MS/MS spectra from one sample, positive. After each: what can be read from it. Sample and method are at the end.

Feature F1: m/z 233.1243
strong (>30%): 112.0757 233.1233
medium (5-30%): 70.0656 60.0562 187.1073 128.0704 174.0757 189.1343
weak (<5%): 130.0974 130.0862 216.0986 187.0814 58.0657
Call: Ion C8H17N4O4+, likely [M+H]+ of C8H16N4O4; structure open. Class: Carboxylic acids and derivatives. Retention 0.9 min.
Peak assignments: 233.1233 C8H17N4O4+ precursor | 189.1343 C7H17N4O2+ (CO2 lost) | 174.0757 C7H12NO4+ (CH5N3 lost) | 130.0974 C5H12N3O+ | 128.0704 C6H10NO2+ | 112.0757 C6H10NO+ | 70.0656 C4H8N+
Candidates for C8H16N4O4 [M+H]+, with the chance of each: 5-carbamimidamido-2-(carboxymethylamino)pentanoic acid, N=C(N)NCCCC(NCC(=O)O)C(=O)O: 29% | carboxy-methyl-arginine, CN(C(=O)O)C(CCCN=C(N)N)C(=O)O: 11% | NC(N)=NCCCC(NC(=O)CO)C(=O)O: 8% | something else: 52%

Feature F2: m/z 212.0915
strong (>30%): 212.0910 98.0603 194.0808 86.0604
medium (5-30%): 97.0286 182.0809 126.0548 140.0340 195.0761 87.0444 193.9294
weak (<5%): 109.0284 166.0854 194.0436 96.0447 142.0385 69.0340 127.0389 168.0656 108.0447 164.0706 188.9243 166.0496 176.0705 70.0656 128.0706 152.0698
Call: The ion is C10H14NO4+. Retention 1.1 min.
Peak assignments: 212.0910 C10H14NO4+ precursor | 194.0808 C10H12NO3+ (H2O lost) | 182.0809 C9H12NO3+ (CH2O lost) | 166.0854 C9H12NO2+ (CH2O2 lost) | 140.0340 C6H6NO3+ (C4H8O lost) | 127.0389 C6H7O3+ (C4H7NO lost) | 126.0548 C6H8NO2+ (C4H6O2 lost) | 109.0284 C6H5O2+ | 98.0603 C5H8NO+ | 97.0286 C5H5O2+ | 96.0447 C5H6NO+ | 87.0444 C4H7O2+ | 86.0604 C4H8NO+ | 69.0340 C4H5O+

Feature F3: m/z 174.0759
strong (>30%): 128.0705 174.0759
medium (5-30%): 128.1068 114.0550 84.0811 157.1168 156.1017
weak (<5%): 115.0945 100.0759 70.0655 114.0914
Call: The ion is C7H12NO4+. Retention 1.0 min.
Peak assignments: 174.0759 C7H12NO4+ precursor | 128.0705 C6H10NO2+ (CH2O2 lost) | 114.0550 C5H8NO2+ (C2H4O2 lost) | 84.0811 C5H10N+ (C2H2O4 lost)

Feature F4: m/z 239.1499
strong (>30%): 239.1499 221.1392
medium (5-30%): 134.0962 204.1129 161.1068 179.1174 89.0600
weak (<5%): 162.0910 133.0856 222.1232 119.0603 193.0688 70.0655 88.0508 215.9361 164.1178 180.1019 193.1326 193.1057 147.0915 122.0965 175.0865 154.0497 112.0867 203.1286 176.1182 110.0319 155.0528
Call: The ion is C11H19N4O2+. Retention 1.1 min.
Peak assignments: 239.1499 C11H19N4O2+ precursor | 222.1232 C11H16N3O2+ (NH3 lost) | 204.1129 C11H14N3O+ (H2O + NH3 lost) | 179.1174 C10H15N2O+ (CH4N2O lost) | 162.0910 C10H12NO+ (CH7N3O lost) | 161.1068 C10H13N2+ (CH6N2O2 lost) | 134.0962 C9H12N+ | 119.0603 C7H7N2+ | 70.0655 C4H8N+

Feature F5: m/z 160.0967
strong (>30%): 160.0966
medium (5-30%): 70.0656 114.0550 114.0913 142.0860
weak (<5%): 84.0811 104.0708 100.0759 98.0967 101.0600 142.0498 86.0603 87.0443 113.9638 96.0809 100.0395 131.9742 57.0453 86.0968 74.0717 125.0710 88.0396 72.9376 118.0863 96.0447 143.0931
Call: Ion C7H14NO3+, likely [M+H]+ of C7H13NO3; structure open. Retention 1.1 min.
Peak assignments: 160.0966 C7H14NO3+ precursor | 142.0860 C7H12NO2+ (H2O lost) | 114.0913 C6H12NO+ (CH2O2 lost) | 114.0550 C5H8NO2+ (C2H6O lost) | 104.0708 C4H10NO2+ (C3H4O lost) | 101.0600 C5H9O2+ (C2H5NO lost) | 100.0759 C5H10NO+ (C2H4O2 lost) | 100.0395 C4H6NO2+ (C3H8O lost) | 98.0967 C6H12N+ (CH2O3 lost) | 96.0809 C6H10N+ (CH2O2 + H2O lost) | 88.0396 C3H6NO2+ (C4H8O lost) | 87.0443 C4H7O2+ (C3H7NO lost) | 86.0968 C5H12N+ (C2H2O3 lost) | 86.0603 C4H8NO+ (C3H6O2 lost) | 84.0811 C5H10N+ (C2H4O3 lost) | 70.0656 C4H8N+ (C3H6O3 lost)

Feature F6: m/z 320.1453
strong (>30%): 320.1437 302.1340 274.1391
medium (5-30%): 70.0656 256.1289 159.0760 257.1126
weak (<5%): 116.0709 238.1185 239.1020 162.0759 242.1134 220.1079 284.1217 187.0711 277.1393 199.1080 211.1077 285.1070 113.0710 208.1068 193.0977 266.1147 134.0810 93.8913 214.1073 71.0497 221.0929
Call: Ion C12H22N3O7+, likely [M+H]+ of C12H21N3O7; structure open. Retention 0.9 min.
Peak assignments: 320.1437 C12H22N3O7+ precursor | 302.1340 C12H20N3O6+ (H2O lost) | 274.1391 C11H20N3O5+ (CH2O2 lost) | 257.1126 C11H17N2O5+ (CH5NO2 lost) | 256.1289 C11H18N3O4+ (CH2O2 + H2O lost) | 242.1134 C10H16N3O4+ (C2H6O3 lost) | 239.1020 C11H15N2O4+ (CH7NO3 lost) | 238.1185 C11H16N3O3+ (CH6O4 lost) | 220.1079 C11H14N3O2+ | 162.0759 C6H12NO4+ | 159.0760 C6H11N2O3+ | 116.0709 C5H10NO2+ | 70.0656 C4H8N+

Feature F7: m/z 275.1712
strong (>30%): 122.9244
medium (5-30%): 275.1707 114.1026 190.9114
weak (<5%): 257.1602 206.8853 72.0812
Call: Unknown. Retention 0.8 min.

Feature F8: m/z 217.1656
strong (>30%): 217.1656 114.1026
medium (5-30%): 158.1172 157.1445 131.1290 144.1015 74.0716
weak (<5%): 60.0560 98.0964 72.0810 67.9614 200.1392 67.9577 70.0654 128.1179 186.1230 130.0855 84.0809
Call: Ion C9H21N4O2+, likely [M+H]+ of C9H20N4O2; structure open. Retention 0.9 min.
Peak assignments: 217.1656 C9H21N4O2+ precursor | 200.1392 C9H18N3O2+ (NH3 lost) | 186.1230 C8H16N3O2+ (CH5N lost) | 158.1172 C8H16NO2+ (CH5N3 lost) | 157.1445 C7H17N4+ (C2H4O2 lost) | 144.1015 C7H14NO2+ (C2H7N3 lost) | 131.1290 C5H15N4+ (C4H6O2 lost) | 130.0855 C6H12NO2+ (C3H9N3 lost) | 128.1179 C6H14N3+ (C3H7NO2 lost) | 114.1026 C5H12N3+ | 98.0964 C6H12N+ | 84.0809 C5H10N+ | 72.0810 C4H10N+ | 70.0654 C4H8N+
Candidates for C9H20N4O2 [M+H]+, with the chance of each: CC(CC(=O)O)NCCCCN=C(N)N (in silico): 12% | something else: 88%

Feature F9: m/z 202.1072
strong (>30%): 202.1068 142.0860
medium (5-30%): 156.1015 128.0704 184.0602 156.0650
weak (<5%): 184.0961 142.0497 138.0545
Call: Ion C9H16NO4+, likely [M+H]+ of C9H15NO4; structure open. Retention 1.1 min.
Peak assignments: 202.1068 C9H16NO4+ precursor | 184.0961 C9H14NO3+ (H2O lost) | 156.1015 C8H14NO2+ (CH2O2 lost) | 156.0650 C7H10NO3+ (C2H6O lost) | 142.0860 C7H12NO2+ (C2H4O2 lost) | 142.0497 C6H8NO3+ (C3H8O lost) | 128.0704 C6H10NO2+ (C3H6O2 lost)

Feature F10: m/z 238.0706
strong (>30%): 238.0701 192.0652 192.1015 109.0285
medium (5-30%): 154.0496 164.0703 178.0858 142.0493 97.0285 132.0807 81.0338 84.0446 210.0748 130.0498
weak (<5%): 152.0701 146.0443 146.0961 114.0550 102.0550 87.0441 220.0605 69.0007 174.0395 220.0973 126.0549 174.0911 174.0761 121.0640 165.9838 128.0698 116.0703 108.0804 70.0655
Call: The ion is C11H12NO5+. Retention 1.1 min.
Peak assignments: 238.0701 C11H12NO5+ precursor | 220.0605 C11H10NO4+ (H2O lost) | 192.0652 C10H10NO3+ (CH2O2 lost) | 174.0395 C6H8NO5+ (C5H4 lost) | 164.0703 C9H10NO2+ (C2H2O3 lost) | 154.0496 C7H8NO3+ (C4H4O2 lost) | 152.0701 C8H10NO2+ (C3H2O3 lost) | 146.0443 C5H8NO4+ (C6H4O lost) | 142.0493 C6H8NO3+ (C5H4O2 lost) | 132.0807 C9H10N+ | 130.0498 C5H8NO3+ | 114.0550 C5H8NO2+ | 109.0285 C6H5O2+ | 102.0550 C4H8NO2+ | 97.0285 C5H5O2+ | 87.0441 C4H7O2+ | 84.0446 C4H6NO+ | 81.0338 C5H5O+
Candidates for C11H11NO5 [M+H]+, with the chance of each: O=C(CN1C(=O)CCC1C(=O)O)c1ccco1: 12% | O=Cc1ccc(CN2C(=O)CCC2C(=O)O)o1 (in silico): 9% | something else: 79%

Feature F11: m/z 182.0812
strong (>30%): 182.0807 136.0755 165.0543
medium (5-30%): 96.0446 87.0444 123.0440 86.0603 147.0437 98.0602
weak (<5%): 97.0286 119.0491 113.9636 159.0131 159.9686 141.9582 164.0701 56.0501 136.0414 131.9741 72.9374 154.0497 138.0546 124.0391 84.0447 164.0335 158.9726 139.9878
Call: The ion is C9H12NO3+. Possibly formed in the source. Retention 1.0 min.
Peak assignments: 182.0807 C9H12NO3+ precursor | 165.0543 C9H9O3+ (NH3 lost) | 164.0701 C9H10NO2+ (H2O lost) | 147.0437 C9H7O2+ (H2O + NH3 lost) | 136.0755 C8H10NO+ (CH2O2 lost) | 123.0440 C7H7O2+ (C2H5NO lost) | 119.0491 C8H7O+ (CH5NO2 lost) | 98.0602 C5H8NO+ (C4H4O2 lost) | 97.0286 C5H5O2+ (C4H7NO lost) | 96.0446 C5H6NO+ (C4H6O2 lost) | 87.0444 C4H7O2+ (C5H5NO lost) | 86.0603 C4H8NO+ (C5H4O2 lost) | 56.0501 C3H6N+

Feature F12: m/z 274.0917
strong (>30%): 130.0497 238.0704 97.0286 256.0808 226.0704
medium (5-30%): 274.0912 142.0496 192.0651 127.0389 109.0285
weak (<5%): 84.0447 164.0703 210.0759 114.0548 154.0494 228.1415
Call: The ion is C11H16NO7+. Retention 1.3 min.
Peak assignments: 274.0912 C11H16NO7+ precursor | 256.0808 C11H14NO6+ (H2O lost) | 238.0704 C11H12NO5+ (2 H2O lost) | 226.0704 C10H12NO5+ (CH4O2 lost) | 192.0651 C10H10NO3+ (CH6O4 lost) | 142.0496 C6H8NO3+ | 130.0497 C5H8NO3+ | 127.0389 C6H7O3+ | 109.0285 C6H5O2+ | 97.0286 C5H5O2+ | 84.0447 C4H6NO+
Candidates for C11H17NO8 [M+H-H2O]+, with the chance of each: N-Fructosyl pyroglutamate, O=C(O)C1CCC(=O)N1CC1(O)OC(CO)C(O)C1O: 12% | O=C(O)C1CCC(=O)N1CC1(O)OCC(O)C(O)C1O: 7% | O=C(CN1C(=O)CCC1C(=O)O)C(O)C(O)C(O)CO: 4% | something else: 77%

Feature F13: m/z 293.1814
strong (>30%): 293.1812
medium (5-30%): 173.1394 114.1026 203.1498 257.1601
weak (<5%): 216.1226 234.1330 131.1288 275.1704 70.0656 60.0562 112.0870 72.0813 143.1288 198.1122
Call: Ion C11H25N4O5+, likely [M+H]+ of C11H24N4O5; structure open. Retention 0.8 min.
Peak assignments: 293.1812 C11H25N4O5+ precursor | 275.1704 C11H23N4O4+ (H2O lost) | 257.1601 C11H21N4O3+ (2 H2O lost) | 234.1330 C10H20NO5+ (CH5N3 lost) | 216.1226 C10H18NO4+ (CH7N3O lost) | 203.1498 C8H19N4O2+ (C3H6O3 lost) | 198.1122 C10H16NO3+ (CH9N3O2 lost) | 173.1394 C7H17N4O+ | 143.1288 C6H15N4+ | 131.1288 C5H15N4+ | 114.1026 C5H12N3+ | 112.0870 C5H10N3+ | 72.0813 C4H10N+ | 70.0656 C4H8N+
Candidates for C11H24N4O5 [M+H]+, with the chance of each: NC(N)=NCCCCNCC(=O)C(O)C(O)C(O)CO (in silico): 10% | NC(N)=NCCCCNC(C=O)C(O)C(O)C(O)CO (in silico): 5% | NC(N)=NCCCCNCC1(O)OCC(O)C(O)C1O (in silico): 3% | something else: 82%

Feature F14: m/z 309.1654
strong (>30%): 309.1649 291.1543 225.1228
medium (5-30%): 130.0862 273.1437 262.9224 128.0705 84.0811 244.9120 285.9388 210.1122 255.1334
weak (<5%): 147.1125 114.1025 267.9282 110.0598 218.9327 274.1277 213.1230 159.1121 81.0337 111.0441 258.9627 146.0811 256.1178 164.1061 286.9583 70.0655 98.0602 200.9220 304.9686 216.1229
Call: Formula C12H24N2O7, ion [M+H]+. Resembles fructosyl-lysine (NC(CCCCNCC(=O)C(O)C(O)C(O)CO)C(=O)O) but not peak for peak; possibly an isomer. Retention 0.8 min.
Peak assignments: 309.1649 C12H25N2O7+ precursor | 291.1543 C12H23N2O6+ (H2O lost) | 273.1437 C12H21N2O5+ (2 H2O lost) | 256.1178 C12H18NO5+ (2 H2O + NH3 lost) | 255.1334 C12H19N2O4+ (3 H2O lost) | 225.1228 C11H17N2O3+ (CH8O4 lost) | 164.1061 C10H14NO+ | 159.1121 C7H15N2O2+ | 147.1125 C6H15N2O2+ | 146.0811 C6H12NO3+ | 130.0862 C6H12NO2+ | 128.0705 C6H10NO2+ | 111.0441 C6H7O2+ | 110.0598 C6H8NO+ | 98.0602 C5H8NO+ | 84.0811 C5H10N+ | 81.0337 C5H5O+

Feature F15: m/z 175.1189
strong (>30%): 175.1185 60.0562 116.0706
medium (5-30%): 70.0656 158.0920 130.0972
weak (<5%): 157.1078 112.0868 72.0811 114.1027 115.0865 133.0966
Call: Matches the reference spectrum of Arginine. Formula C6H14N4O2, ion [M+H]+, structure N=C(N)NCCCC(N)C(=O)O. Isomers are not excluded. Retention 0.9 min.
Peak assignments: 175.1185 C6H15N4O2+ precursor | 158.0920 C6H12N3O2+ (NH3 lost) | 157.1078 C6H13N4O+ (H2O lost) | 130.0972 C5H12N3O+ (CH3NO lost) | 116.0706 C5H10NO2+ (CH5N3 lost) | 115.0865 C5H11N2O+ (CH4N2O lost) | 114.1027 C5H12N3+ (CH3NO2 lost) | 112.0868 C5H10N3+ (CH5NO2 lost) | 72.0811 C4H10N+ | 70.0656 C4H8N+

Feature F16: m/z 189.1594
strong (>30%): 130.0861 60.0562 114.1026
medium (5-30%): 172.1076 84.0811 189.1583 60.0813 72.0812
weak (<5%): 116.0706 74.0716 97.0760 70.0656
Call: The ion is C9H21N2O2+. Retention 0.9 min.
Peak assignments: 189.1583 C9H21N2O2+ precursor | 130.0861 C6H12NO2+ (C3H9N lost) | 84.0811 C5H10N+ | 72.0812 C4H10N+ | 60.0813 C3H10N+

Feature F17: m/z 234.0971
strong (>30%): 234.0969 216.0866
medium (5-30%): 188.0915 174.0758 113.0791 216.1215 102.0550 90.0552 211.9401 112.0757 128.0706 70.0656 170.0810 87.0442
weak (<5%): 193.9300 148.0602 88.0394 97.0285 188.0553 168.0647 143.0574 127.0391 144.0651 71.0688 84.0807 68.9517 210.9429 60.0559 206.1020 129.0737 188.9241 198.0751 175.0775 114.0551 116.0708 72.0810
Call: Ion C9H16NO6+, likely [M+H]+ of C9H15NO6; structure open. Retention 0.9 min.
Peak assignments: 234.0969 C9H16NO6+ precursor | 216.0866 C9H14NO5+ (H2O lost) | 206.1020 C8H16NO5+ (CO lost) | 198.0751 C9H12NO4+ (2 H2O lost) | 188.0915 C8H14NO4+ (CH2O2 lost) | 188.0553 C7H10NO5+ (C2H6O lost) | 174.0758 C7H12NO4+ (C2H4O2 lost) | 170.0810 C8H12NO3+ (CH2O2 + H2O lost) | 168.0647 C8H10NO3+ (CH6O3 lost) | 148.0602 C5H10NO4+ (C4H6O2 lost) | 144.0651 C6H10NO3+ (C3H6O3 lost) | 128.0706 C6H10NO2+ | 127.0391 C6H7O3+ | 116.0708 C5H10NO2+ | 114.0551 C5H8NO2+ | 112.0757 C6H10NO+ | 102.0550 C4H8NO2+ | 97.0285 C5H5O2+ | 90.0552 C3H8NO2+ | 88.0394 C3H6NO2+ | 87.0442 C4H7O2+ | 84.0807 C5H10N+ | 72.0810 C4H10N+ | 70.0656 C4H8N+
Candidates for C9H15NO6 [M+H]+, with the chance of each: 2-[[(1S)-1-carboxyethyl]amino]hexanedioic acid, CC(NC(CCCC(=O)O)C(=O)O)C(=O)O: 24% | CC(=O)OC(C)C(NC(C)C(=O)O)C(=O)O: 7% | O=C(O)CCCC(NCCC(=O)O)C(=O)O (in silico): 3% | something else: 66%

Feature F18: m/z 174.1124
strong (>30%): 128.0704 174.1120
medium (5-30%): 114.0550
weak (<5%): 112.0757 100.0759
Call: Ion C8H16NO3+, likely [M+H]+ of C8H15NO3; structure open. Retention 0.9 min.
Peak assignments: 174.1120 C8H16NO3+ precursor | 128.0704 C6H10NO2+ (C2H6O lost) | 114.0550 C5H8NO2+ (C3H8O lost)
Candidates for C8H15NO3 [M+H]+, with the chance of each: 1-(3-hydroxypropyl)pyrrolidine-2-carboxylic acid, O=C(O)C1CCCN1CCCO: 35% | 1-(1-hydroxypropan-2-yl)pyrrolidine-2-carboxylic acid, CC(CO)N1CCCC1C(=O)O: 4% | something else: 61%

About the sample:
Species: Solanum pseudoquina
Mass spectrometer: Q Exactive Plus
Preparation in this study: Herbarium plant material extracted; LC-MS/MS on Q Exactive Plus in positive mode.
Method: positive mode, Q Exactive Plus
Material: herbarium plant specimen
Title: RFA Herbarium Solanum samples 2018
Tags: Solanum, Herbarium
